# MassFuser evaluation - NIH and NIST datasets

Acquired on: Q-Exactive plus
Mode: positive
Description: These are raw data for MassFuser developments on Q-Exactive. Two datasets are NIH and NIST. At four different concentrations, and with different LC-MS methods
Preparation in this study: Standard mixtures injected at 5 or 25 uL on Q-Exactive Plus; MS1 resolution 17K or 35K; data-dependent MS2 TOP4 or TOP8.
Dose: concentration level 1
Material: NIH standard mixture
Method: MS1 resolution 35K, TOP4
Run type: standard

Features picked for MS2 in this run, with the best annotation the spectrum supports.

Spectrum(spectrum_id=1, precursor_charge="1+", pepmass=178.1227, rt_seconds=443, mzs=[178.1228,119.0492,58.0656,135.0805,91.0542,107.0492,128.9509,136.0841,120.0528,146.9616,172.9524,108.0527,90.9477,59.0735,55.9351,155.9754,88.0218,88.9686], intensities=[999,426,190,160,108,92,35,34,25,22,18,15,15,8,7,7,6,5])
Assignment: The ion is C11H16NO+.
Chance of each structure for C11H16NO [M]+: (3-formylphenyl)methyl-trimethylazanium, C[N+](C)(C)Cc1cccc(C=O)c1, p=0.34; (2-formylphenyl)methyl-trimethylazanium, C[N+](C)(C)Cc1ccccc1C=O, p=0.27; trimethyl(phenacyl)azanium, C[N+](C)(C)CC(=O)c1ccccc1, p=0.16; (4-formylphenyl)methyl-trimethylazanium, C[N+](C)(C)Cc1ccc(C=O)cc1, p=0.04; other, p=0.19
Peak formulas, by exact mass: 58.0656 C3H8N+; 91.0542 C7H7+; 107.0492 C7H7O+; 119.0492 C8H7O+; 135.0805 C9H11O+; 178.1228 C11H16NO+ (precursor)

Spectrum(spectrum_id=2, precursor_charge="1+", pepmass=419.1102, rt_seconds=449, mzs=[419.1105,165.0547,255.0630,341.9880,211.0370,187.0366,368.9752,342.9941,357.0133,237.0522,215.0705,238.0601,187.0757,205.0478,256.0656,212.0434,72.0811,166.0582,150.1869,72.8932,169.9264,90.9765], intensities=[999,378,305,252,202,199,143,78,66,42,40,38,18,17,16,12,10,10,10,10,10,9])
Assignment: Likely formula C22H20O7 ([M+Na]+, ion C22H20NaO7+). Class: Azaphilones.
Chance of each structure for C22H20O7 [M+Na]+: CC=CC1=CC2=CC(=O)C(C)(OC(=O)c3c(C)cc(O)cc3OC)C(=O)C2=CO1, p=0.30; other, p=0.70
Peak formulas, by exact mass: 165.0547 C9H9O3+; 187.0366 C9H8NaO3+; 187.0757 C12H11O2+; 205.0478 C9H10NaO4+; 211.0370 C11H8NaO3+; 215.0705 C13H11O3+; 237.0522 C13H10NaO3+; 238.0601 C13H11NaO3+•; 255.0630 C13H12NaO4+; 419.1105 C22H20NaO7+ (precursor)

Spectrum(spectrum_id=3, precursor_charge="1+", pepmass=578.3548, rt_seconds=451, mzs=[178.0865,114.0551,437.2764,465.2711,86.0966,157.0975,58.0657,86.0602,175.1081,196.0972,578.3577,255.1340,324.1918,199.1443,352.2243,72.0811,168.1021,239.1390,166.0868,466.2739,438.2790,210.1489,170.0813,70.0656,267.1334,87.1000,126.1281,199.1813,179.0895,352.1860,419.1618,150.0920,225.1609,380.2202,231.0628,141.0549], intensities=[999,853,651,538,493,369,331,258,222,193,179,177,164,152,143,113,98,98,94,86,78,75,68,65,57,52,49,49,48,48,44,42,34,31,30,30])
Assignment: Neutral formula C29H47N5O7 ([M+H]+); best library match destruxin A, SMILES C=CCC1OC(=O)CCNC(=O)C(C)N(C)C(=O)C(C(C)C)N(C)C(=O)C(C(C)CC)NC(=O)C2CCCN2C1=O. No standard was run, so an isomer is possible. Class: Organic acids and derivatives / Peptidomimetics.
Peak formulas, by exact mass: 58.0657 C3H8N+; 70.0656 C4H8N+; 86.0602 C4H8NO+; 86.0966 C5H12N+; 114.0551 C5H8NO2+; 126.1281 C8H16N+; 141.0549 C7H9O3+; 150.0920 C9H12NO+; 157.0975 C7H13N2O2+; 166.0868 C9H12NO2+; 168.1021 C9H14NO2+; 170.0813 C8H12NO3+; 175.1081 C7H15N2O3+; 178.0865 C10H12NO2+; 196.0972 C10H14NO3+; 199.1443 C10H19N2O2+; 210.1489 C12H20NO2+; 225.1609 C12H21N2O2+; 239.1390 C12H19N2O3+; 255.1340 C12H19N2O4+; 267.1334 C13H19N2O4+; 324.1918 C16H26N3O4+; 352.1860 C17H26N3O5+; 352.2243 C18H30N3O4+; 437.2764 C22H37N4O5+; 465.2711 C23H37N4O6+; 578.3577 C29H48N5O7+ (precursor)

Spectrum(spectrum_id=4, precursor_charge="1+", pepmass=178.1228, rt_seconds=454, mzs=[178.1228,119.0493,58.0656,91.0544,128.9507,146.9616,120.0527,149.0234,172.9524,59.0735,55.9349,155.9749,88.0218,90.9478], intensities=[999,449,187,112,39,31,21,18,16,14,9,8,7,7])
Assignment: The ion is C11H16NO+. Class: Benzene and substituted derivatives.
Chance of each structure for C11H16NO [M]+: (3-formylphenyl)methyl-trimethylazanium, C[N+](C)(C)Cc1cccc(C=O)c1, p=0.34; (2-formylphenyl)methyl-trimethylazanium, C[N+](C)(C)Cc1ccccc1C=O, p=0.27; trimethyl(phenacyl)azanium, C[N+](C)(C)CC(=O)c1ccccc1, p=0.16; (4-formylphenyl)methyl-trimethylazanium, C[N+](C)(C)Cc1ccc(C=O)cc1, p=0.04; other, p=0.19
Peak formulas, by exact mass: 58.0656 C3H8N+; 91.0544 C7H7+; 119.0493 C8H7O+; 178.1228 C11H16NO+ (precursor)

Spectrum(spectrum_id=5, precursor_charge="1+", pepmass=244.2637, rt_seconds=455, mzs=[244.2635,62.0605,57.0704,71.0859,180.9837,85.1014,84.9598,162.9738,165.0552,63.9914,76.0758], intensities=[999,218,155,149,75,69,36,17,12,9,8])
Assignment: Likely formula C15H33NO ([M+H]+, ion C15H34NO+).
Chance of each structure for C15H33NO [M+H]+: 2-(tridecan-2-ylamino)ethanol, CCCCCCCCCCCC(C)NCCO, p=0.15; other, p=0.85
Peak formulas, by exact mass: 57.0704 C4H9+; 62.0605 C2H8NO+; 71.0859 C5H11+; 85.1014 C6H13+; 244.2635 C15H34NO+ (precursor)

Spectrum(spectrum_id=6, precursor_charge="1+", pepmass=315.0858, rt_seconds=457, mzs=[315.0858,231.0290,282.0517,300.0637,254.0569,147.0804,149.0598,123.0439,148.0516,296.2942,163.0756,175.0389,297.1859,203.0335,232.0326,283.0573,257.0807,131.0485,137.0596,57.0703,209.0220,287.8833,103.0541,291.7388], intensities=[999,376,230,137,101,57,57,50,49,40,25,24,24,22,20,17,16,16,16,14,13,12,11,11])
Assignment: Tentative composition C17H15O6+.
Peak formulas, by exact mass: 123.0439 C7H7O2+; 131.0485 C9H7O+; 137.0596 C8H9O2+; 147.0804 C10H11O+; 148.0516 C9H8O2+•; 149.0598 C9H9O2+; 163.0756 C10H11O2+; 175.0389 C10H7O3+; 203.0335 C11H7O4+; 231.0290 C12H7O5+; 254.0569 C15H10O4+•; 257.0807 C15H13O4+; 282.0517 C16H10O5+•; 300.0637 C16H12O6+•; 315.0858 C17H15O6+ (precursor)

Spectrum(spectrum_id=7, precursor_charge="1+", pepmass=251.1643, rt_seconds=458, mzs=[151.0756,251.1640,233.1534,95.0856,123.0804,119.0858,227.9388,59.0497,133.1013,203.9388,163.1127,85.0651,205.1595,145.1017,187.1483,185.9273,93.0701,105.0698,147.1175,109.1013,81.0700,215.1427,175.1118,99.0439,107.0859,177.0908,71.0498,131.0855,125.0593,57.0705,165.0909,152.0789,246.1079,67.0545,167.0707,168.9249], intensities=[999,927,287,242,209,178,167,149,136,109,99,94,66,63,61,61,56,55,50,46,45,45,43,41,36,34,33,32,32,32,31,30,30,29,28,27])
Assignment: The ion is C15H23O3+.
Peak formulas, by exact mass: 59.0497 C3H7O+; 81.0700 C6H9+; 85.0651 C5H9O+; 93.0701 C7H9+; 95.0856 C7H11+; 99.0439 C5H7O2+; 105.0698 C8H9+; 109.1013 C8H13+; 119.0858 C9H11+; 123.0804 C8H11O+; 133.1013 C10H13+; 145.1017 C11H13+; 147.1175 C11H15+; 151.0756 C9H11O2+; 163.1127 C11H15O+; 175.1118 C12H15O+; 187.1483 C14H19+; 205.1595 C14H21O+; 215.1427 C15H19O+; 233.1534 C15H21O2+; 251.1640 C15H23O3+ (precursor)

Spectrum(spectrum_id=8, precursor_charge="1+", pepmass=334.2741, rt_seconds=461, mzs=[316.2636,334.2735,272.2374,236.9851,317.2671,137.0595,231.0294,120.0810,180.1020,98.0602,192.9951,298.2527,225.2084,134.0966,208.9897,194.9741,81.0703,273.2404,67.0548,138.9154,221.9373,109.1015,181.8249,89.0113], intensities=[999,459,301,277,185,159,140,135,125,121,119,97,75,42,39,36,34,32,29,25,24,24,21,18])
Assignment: Likely formula C21H35NO2 ([M+H]+, ion C21H36NO2+).
Peak formulas, by exact mass: 98.0602 C5H8NO+; 120.0810 C8H10N+; 134.0966 C9H12N+; 137.0595 C8H9O2+; 180.1020 C10H14NO2+; 272.2374 C19H30N+; 298.2527 C21H32N+; 316.2636 C21H34NO+; 334.2735 C21H36NO2+ (precursor)

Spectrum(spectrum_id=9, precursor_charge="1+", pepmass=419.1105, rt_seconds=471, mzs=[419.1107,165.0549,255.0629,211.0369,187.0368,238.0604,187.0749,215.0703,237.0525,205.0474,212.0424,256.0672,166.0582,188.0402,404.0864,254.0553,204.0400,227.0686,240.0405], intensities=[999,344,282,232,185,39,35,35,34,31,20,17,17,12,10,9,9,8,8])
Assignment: Likely formula C22H20O7 ([M+Na]+, ion C22H20NaO7+). Class: Azaphilones.
Chance of each structure for C22H20O7 [M+Na]+: CC=CC1=CC2=CC(=O)C(C)(OC(=O)c3c(C)cc(O)cc3OC)C(=O)C2=CO1, p=0.30; other, p=0.70
Peak formulas, by exact mass: 165.0549 C9H9O3+; 187.0368 C9H8NaO3+; 187.0749 C12H11O2+; 205.0474 C9H10NaO4+; 211.0369 C11H8NaO3+; 215.0703 C13H11O3+; 237.0525 C13H10NaO3+; 238.0604 C13H11NaO3+•; 255.0629 C13H12NaO4+; 419.1107 C22H20NaO7+ (precursor)

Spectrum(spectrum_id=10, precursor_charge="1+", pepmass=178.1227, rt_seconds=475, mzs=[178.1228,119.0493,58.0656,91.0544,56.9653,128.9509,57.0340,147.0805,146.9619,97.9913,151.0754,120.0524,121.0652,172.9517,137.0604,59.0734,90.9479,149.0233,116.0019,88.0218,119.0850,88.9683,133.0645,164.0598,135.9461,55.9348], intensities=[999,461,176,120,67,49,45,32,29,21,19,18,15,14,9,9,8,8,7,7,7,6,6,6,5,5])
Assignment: The ion is C11H16NO+.
Chance of each structure for C11H16NO [M]+: (3-formylphenyl)methyl-trimethylazanium, C[N+](C)(C)Cc1cccc(C=O)c1, p=0.34; (2-formylphenyl)methyl-trimethylazanium, C[N+](C)(C)Cc1ccccc1C=O, p=0.27; trimethyl(phenacyl)azanium, C[N+](C)(C)CC(=O)c1ccccc1, p=0.16; (4-formylphenyl)methyl-trimethylazanium, C[N+](C)(C)Cc1ccc(C=O)cc1, p=0.04; other, p=0.19
Peak formulas, by exact mass: 57.0340 C3H5O+; 58.0656 C3H8N+; 91.0544 C7H7+; 119.0493 C8H7O+; 147.0805 C10H11O+; 178.1228 C11H16NO+ (precursor)

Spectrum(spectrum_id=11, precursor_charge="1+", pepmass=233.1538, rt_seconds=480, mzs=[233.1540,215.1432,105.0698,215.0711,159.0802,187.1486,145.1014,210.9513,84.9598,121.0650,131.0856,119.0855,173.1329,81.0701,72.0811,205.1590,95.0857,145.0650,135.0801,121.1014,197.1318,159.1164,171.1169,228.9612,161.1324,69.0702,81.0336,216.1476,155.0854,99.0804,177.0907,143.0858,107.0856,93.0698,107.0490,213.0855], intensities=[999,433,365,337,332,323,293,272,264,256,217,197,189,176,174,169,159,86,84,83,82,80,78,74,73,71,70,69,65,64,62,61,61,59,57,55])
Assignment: The ion is C15H21O2+.
Chance of each structure for C15H20O2 [M+H]+: Isovelleral, CC1(C)CC2C=C(C=O)C3(C=O)CC3(C)C2C1, p=0.12; other, p=0.88
Peak formulas, by exact mass: 69.0702 C5H9+; 81.0336 C5H5O+; 81.0701 C6H9+; 93.0698 C7H9+; 95.0857 C7H11+; 99.0804 C6H11O+; 105.0698 C8H9+; 107.0490 C7H7O+; 107.0856 C8H11+; 119.0855 C9H11+; 121.0650 C8H9O+; 121.1014 C9H13+; 131.0856 C10H11+; 135.0801 C9H11O+; 143.0858 C11H11+; 145.0650 C10H9O+; 145.1014 C11H13+; 155.0854 C12H11+; 159.0802 C11H11O+; 159.1164 C12H15+; 161.1324 C12H17+; 171.1169 C13H15+; 173.1329 C13H17+; 177.0907 C11H13O2+; 187.1486 C14H19+; 197.1318 C15H17+; 205.1590 C14H21O+; 215.1432 C15H19O+; 233.1540 C15H21O2+ (precursor)

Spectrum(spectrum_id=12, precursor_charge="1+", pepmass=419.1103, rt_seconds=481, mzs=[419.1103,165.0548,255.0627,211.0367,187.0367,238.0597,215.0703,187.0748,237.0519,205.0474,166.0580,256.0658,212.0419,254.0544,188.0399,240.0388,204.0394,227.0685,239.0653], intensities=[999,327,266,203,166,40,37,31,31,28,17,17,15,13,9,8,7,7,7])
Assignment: The ion is C22H20NaO7+. Class: Azaphilones.
Peak formulas, by exact mass: 165.0548 C9H9O3+; 187.0367 C9H8NaO3+; 187.0748 C12H11O2+; 205.0474 C9H10NaO4+; 211.0367 C11H8NaO3+; 215.0703 C13H11O3+; 237.0519 C13H10NaO3+; 238.0597 C13H11NaO3+•; 255.0627 C13H12NaO4+; 419.1103 C22H20NaO7+ (precursor)

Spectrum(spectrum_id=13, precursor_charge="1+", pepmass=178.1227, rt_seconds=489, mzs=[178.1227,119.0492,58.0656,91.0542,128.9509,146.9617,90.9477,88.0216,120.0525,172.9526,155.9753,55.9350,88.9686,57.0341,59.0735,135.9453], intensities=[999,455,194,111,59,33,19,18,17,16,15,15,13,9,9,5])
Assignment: The ion is C11H16NO+.
Chance of each structure for C11H16NO [M]+: (3-formylphenyl)methyl-trimethylazanium, C[N+](C)(C)Cc1cccc(C=O)c1, p=0.34; (2-formylphenyl)methyl-trimethylazanium, C[N+](C)(C)Cc1ccccc1C=O, p=0.27; trimethyl(phenacyl)azanium, C[N+](C)(C)CC(=O)c1ccccc1, p=0.16; (4-formylphenyl)methyl-trimethylazanium, C[N+](C)(C)Cc1ccc(C=O)cc1, p=0.04; other, p=0.19
Peak formulas, by exact mass: 58.0656 C3H8N+; 91.0542 C7H7+; 119.0492 C8H7O+; 178.1227 C11H16NO+ (precursor)

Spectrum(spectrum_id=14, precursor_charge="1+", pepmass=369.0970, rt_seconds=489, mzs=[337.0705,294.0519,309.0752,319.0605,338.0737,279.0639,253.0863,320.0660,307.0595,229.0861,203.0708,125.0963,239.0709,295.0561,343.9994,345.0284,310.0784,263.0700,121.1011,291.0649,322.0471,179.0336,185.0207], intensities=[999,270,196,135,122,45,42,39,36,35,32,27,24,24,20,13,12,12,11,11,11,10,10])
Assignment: Likely formula C20H16O7 ([M+H]+, ion C20H17O7+).
Chance of each structure for C20H16O7 [M+H]+: COC(=O)c1cc(C)cc(OC)c1C1=C(O)C(=O)c2c(O)cccc2C1=O (in silico), p=0.19; CCc1cc(O)c(C2=C(O)C(=O)c3c(O)cccc3C2=O)c(C(=O)OC)c1, p=0.05; other, p=0.76
Peak formulas, by exact mass: 253.0863 C16H13O3+; 294.0519 C17H10O5+•; 309.0752 C18H13O5+; 319.0605 C19H11O5+; 337.0705 C19H13O6+

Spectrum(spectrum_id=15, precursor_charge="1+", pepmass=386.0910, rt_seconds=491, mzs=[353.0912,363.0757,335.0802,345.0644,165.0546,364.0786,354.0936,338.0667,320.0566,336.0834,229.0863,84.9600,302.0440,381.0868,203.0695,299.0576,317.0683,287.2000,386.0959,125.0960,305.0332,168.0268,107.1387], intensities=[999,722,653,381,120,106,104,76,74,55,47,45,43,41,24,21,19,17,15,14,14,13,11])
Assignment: No confident match or formula.

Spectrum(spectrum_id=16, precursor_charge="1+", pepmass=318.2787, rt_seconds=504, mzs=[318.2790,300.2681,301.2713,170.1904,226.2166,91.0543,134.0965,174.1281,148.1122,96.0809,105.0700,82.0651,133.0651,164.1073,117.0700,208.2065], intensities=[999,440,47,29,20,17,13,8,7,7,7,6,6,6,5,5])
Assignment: C21H35NO, [M+H]+: Preussin or an isomer (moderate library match). CCCCCCCCCC1CC(O)C(Cc2ccccc2)N1C. Compound class: Organic nitrogen compounds > Organonitrogen compounds.
Peak formulas, by exact mass: 82.0651 C5H8N+; 91.0543 C7H7+; 96.0809 C6H10N+; 105.0700 C8H9+; 117.0700 C9H9+; 133.0651 C9H9O+; 134.0965 C9H12N+; 148.1122 C10H14N+; 164.1073 C10H14NO+; 170.1904 C11H24N+; 174.1281 C12H16N+; 208.2065 C14H26N+; 226.2166 C14H28NO+; 300.2681 C21H34N+; 318.2790 C21H36NO+ (precursor)

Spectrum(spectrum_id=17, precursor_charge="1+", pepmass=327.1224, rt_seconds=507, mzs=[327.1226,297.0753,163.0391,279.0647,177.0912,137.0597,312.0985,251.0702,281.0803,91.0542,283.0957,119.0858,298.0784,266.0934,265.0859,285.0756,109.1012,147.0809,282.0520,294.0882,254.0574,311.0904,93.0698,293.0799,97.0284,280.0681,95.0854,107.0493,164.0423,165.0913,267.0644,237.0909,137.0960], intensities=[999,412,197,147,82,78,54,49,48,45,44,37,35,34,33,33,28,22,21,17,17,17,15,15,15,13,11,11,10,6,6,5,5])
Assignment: The ion is C19H19O5+.
Peak formulas, by exact mass: 91.0542 C7H7+; 109.1012 C8H13+; 119.0858 C9H11+; 137.0597 C8H9O2+; 147.0809 C10H11O+; 163.0391 C9H7O3+; 177.0912 C11H13O2+; 251.0702 C16H11O3+; 265.0859 C17H13O3+; 279.0647 C17H11O4+; 281.0803 C17H13O4+; 283.0957 C17H15O4+; 285.0756 C16H13O5+; 297.0753 C17H13O5+; 311.0904 C18H15O5+; 312.0985 C18H16O5+•; 327.1226 C19H19O5+ (precursor)

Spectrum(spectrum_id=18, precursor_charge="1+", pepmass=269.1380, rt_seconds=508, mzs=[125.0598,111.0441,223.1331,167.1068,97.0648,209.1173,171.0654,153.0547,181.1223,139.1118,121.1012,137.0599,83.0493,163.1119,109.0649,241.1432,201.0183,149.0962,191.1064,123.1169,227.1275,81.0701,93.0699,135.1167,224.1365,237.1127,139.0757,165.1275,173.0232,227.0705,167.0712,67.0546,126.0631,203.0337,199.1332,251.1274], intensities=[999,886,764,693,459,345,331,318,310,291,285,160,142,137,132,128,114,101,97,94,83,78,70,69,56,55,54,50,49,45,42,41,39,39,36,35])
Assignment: The ion is C14H21O5+.
Peak formulas, by exact mass: 67.0546 C5H7+; 81.0701 C6H9+; 83.0493 C5H7O+; 93.0699 C7H9+; 97.0648 C6H9O+; 109.0649 C7H9O+; 111.0441 C6H7O2+; 121.1012 C9H13+; 123.1169 C9H15+; 125.0598 C7H9O2+; 135.1167 C10H15+; 137.0599 C8H9O2+; 139.0757 C8H11O2+; 139.1118 C9H15O+; 149.0962 C10H13O+; 153.0547 C8H9O3+; 163.1119 C11H15O+; 165.1275 C11H17O+; 167.0712 C9H11O3+; 167.1068 C10H15O2+; 171.0654 C8H11O4+; 181.1223 C11H17O2+; 191.1064 C12H15O2+; 209.1173 C12H17O3+; 223.1331 C13H19O3+; 227.1275 C12H19O4+; 237.1127 C13H17O4+; 241.1432 C13H21O4+
